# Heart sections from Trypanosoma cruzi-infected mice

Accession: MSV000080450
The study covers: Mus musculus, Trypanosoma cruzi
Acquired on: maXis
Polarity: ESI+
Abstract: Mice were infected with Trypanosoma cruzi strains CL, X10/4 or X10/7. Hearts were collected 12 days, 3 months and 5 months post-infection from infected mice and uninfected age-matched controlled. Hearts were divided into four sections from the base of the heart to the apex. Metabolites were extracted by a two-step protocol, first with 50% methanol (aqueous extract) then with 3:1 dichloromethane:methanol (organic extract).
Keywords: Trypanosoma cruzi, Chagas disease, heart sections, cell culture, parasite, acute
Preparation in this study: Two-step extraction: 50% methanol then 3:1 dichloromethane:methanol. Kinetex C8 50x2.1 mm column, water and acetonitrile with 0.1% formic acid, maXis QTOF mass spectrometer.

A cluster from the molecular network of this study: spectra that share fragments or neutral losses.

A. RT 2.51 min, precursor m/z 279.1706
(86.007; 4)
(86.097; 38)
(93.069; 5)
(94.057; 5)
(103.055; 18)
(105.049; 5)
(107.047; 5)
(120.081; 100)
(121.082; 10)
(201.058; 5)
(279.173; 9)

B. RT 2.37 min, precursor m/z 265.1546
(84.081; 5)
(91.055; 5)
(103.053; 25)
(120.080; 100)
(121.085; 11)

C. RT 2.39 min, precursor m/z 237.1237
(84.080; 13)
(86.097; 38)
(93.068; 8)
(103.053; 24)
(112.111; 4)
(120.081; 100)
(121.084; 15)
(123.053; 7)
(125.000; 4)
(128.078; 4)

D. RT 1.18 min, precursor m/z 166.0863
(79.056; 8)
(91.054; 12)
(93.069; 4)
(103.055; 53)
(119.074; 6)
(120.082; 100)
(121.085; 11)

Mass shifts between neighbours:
B = D +C5H9NO (99.068)
B = C +C2H4 (28.031)
A = B +CH2 (14.016)

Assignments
D: Formula C9H11NO2, ion [M+H]+. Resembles Phenylalanine (NC(Cc1ccccc1)C(=O)O) but not peak for peak; possibly an isomer. Class: Organic acids and derivatives > Carboxylic acids and derivatives.
B: Ion C14H21N2O3+, likely [M+H]+ of C14H20N2O3; structure open. Likely class: Carboxylic acids and derivatives.
C: Fragments: 120.081 C8H10N+, 112.111 C7H14N+, 103.053 C8H7+, 86.097 C5H12N+, 84.080 C5H10N+. Ion C12H17N2O3+, likely [M+H]+ of C12H16N2O3; structure open. Likely class: Carboxylic acids and derivatives.
A: Fragments: 120.081 C8H10N+, 107.047 C2H7N2O3+, 103.055 C8H7+, 86.097 C5H12N+. [M+H]+ of C15H22N2O3: H-Ile-Phe, CCC(C)C(N)C(=O)NC(Cc1ccccc1)C(=O)O, or an isomer much like it. Likely class: Carboxylic acids and derivatives.
